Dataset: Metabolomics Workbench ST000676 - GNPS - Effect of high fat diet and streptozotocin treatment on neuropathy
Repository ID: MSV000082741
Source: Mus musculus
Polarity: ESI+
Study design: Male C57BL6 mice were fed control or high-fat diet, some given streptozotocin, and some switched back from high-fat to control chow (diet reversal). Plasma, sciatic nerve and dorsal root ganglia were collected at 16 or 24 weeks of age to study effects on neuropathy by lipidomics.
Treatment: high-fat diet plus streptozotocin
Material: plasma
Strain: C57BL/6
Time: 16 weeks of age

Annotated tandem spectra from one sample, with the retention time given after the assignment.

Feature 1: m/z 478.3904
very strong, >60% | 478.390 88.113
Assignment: The ion is C29H52NO4+. (p = 0.97). Eluted at 182 s.
Peak formulas, by exact mass: 88.113 = C5H14N+; 478.390 = C29H52NO4+ (precursor)

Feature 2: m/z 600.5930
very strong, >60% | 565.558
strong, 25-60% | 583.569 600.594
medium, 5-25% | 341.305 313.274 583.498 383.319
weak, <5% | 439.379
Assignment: Likely formula C37H74O4 ([M+NH4]+, ion C37H78NO4+). Class: Glycerolipids. (p = 0.98). Eluted at 542 s.
Peak formulas, by exact mass: 313.274 = C19H37O3+; 565.558 = C37H73O3+; 583.569 = C37H75O4+; 600.594 = C37H78NO4+ (precursor)

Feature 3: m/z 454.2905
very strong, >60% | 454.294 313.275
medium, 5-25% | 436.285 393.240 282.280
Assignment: LPE 16:0, C21H44NO7P, [M+H]+ (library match). (lysophosphatidylethanolamine). Eluted at 101 s.
Peak formulas, by exact mass: 282.280 = C18H36NO+; 313.275 = C19H37O3+; 393.240 = C19H38O6P+; 436.285 = C21H43NO6P+; 454.294 = C21H45NO7P+ (precursor)

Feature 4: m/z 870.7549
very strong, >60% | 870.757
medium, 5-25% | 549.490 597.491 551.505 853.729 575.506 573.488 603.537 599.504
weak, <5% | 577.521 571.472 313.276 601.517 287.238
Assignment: The ion is C55H100NO6+. Class: Glycerolipids. (p = 0.99). Eluted at 613 s.
Peak formulas, by exact mass: 287.238 = C20H31O+; 551.505 = C35H67O4+; 571.472 = C37H63O4+; 573.488 = C37H65O4+; 575.506 = C37H67O4+; 577.521 = C37H69O4+; 597.491 = C39H65O4+; 599.504 = C39H67O4+; 601.517 = C39H69O4+; 603.537 = C39H71O4+; 853.729 = C55H97O6+; 870.757 = C55H100NO6+ (precursor)

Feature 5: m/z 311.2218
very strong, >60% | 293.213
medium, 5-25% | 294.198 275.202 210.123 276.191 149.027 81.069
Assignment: Likely formula C18H30O4 ([M+H]+, ion C18H31O4+). (p = 0.91). Eluted at 532 s.
Peak formulas, by exact mass: 81.069 = C6H9+; 275.202 = C18H27O2+; 293.213 = C18H29O3+

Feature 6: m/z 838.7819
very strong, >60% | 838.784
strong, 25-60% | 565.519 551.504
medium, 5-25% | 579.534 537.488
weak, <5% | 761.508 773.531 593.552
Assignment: Tentative composition C52H104NO6+. Eluted at 646 s.
Peak formulas, by exact mass: 537.488 = C34H65O4+; 551.504 = C35H67O4+; 565.519 = C36H69O4+; 579.534 = C37H71O4+; 593.552 = C38H73O4+; 838.784 = C52H104NO6+ (precursor)

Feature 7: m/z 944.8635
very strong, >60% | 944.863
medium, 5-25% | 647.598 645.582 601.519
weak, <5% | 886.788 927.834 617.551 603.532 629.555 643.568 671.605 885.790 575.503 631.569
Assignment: The ion is C60H114NO6+. Class: Glycerolipids. (p = 0.99). Eluted at 664 s.
Peak formulas, by exact mass: 575.503 = C37H67O4+; 601.519 = C39H69O4+; 603.532 = C39H71O4+; 617.551 = C40H73O4+; 631.569 = C41H75O4+; 643.568 = C42H75O4+; 645.582 = C42H77O4+; 647.598 = C42H79O4+; 885.790 = C57H105O6+; 886.788 = C56H104NO6+; 927.834 = C60H111O6+; 944.863 = C60H114NO6+ (precursor)

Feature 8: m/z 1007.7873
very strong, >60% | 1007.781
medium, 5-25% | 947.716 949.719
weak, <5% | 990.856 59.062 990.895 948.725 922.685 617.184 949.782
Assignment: The ion is C65H103N2O6+. Another ion of the same compound would help confirm this. (p = 0.92). Eluted at 589 s.
Peak formulas, by exact mass: 922.685 = C60H92NO6+; 949.782 = C63H101N2O4+; 1007.781 = C65H103N2O6+ (precursor)

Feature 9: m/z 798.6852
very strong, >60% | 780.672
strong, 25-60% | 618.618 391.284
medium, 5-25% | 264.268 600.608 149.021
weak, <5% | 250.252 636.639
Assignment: Likely formula C47H91NO8 ([M+H]+, ion C47H92NO8+). (p = 0.97). Eluted at 496 s.
Peak formulas, by exact mass: 250.252 = C17H32N+; 264.268 = C18H34N+; 391.284 = C24H39O4+; 600.608 = C41H78NO+; 618.618 = C41H80NO2+; 780.672 = C47H90NO7+

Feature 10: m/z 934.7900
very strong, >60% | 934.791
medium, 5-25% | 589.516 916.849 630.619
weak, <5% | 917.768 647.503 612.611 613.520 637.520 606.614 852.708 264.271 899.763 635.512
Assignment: The ion is C60H104NO6+. Class: Glycerolipids. (p = 0.99). Eluted at 619 s.
Peak formulas, by exact mass: 264.271 = C18H34N+; 589.516 = C38H69O4+; 606.614 = C40H80NO2+; 612.611 = C42H78NO+; 613.520 = C40H69O4+; 630.619 = C42H80NO2+; 637.520 = C42H69O4+; 647.503 = C43H67O4+; 852.708 = C54H94NO6+; 934.791 = C60H104NO6+ (precursor)

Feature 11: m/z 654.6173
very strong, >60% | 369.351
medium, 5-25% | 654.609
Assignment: [M+NH4]+ of CE 17:1, C44H76O2 (rule-based lipid annotation). Eluted at 656 s.
Peak formulas, by exact mass: 369.351 = C27H45+

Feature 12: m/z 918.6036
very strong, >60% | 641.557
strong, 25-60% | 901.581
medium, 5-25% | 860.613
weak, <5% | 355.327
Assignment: Level 4: C48H89NO13P+. Eluted at 385 s.
Peak formulas, by exact mass: 901.581 = C48H86O13P+

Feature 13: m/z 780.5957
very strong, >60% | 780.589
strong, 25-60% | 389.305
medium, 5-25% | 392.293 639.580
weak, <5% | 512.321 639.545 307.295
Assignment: Likely formula C45H82NO7P ([M+H]+, ion C45H83NO7P+). Class: Glycerophospholipids. (p = 0.95). Eluted at 461 s.
Peak formulas, by exact mass: 389.305 = C25H41O3+; 639.545 = C39H76O4P+; 780.589 = C45H83NO7P+ (precursor)

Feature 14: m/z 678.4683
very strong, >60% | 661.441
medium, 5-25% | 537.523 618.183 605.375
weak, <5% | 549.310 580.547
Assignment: Ion C37H70NNaO4PS+; neutral C37H70NO4PS, RDBE 4; structure open. Eluted at 431 s.
Peak formulas, by exact mass: 549.310 = C29H51NaO4PS+; 605.375 = C33H59NaO4PS+; 661.441 = C37H67NaO4PS+

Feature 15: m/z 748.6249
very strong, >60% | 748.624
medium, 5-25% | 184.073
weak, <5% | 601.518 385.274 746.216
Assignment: ether phosphatidylcholine; PC O-34:0; C42H86NO7P; [M+H]+. Eluted at 457 s.
Peak formulas, by exact mass: 184.073 = C5H15NO4P+; 601.518 = C39H69O4+; 748.624 = C42H87NO7P+ (precursor)
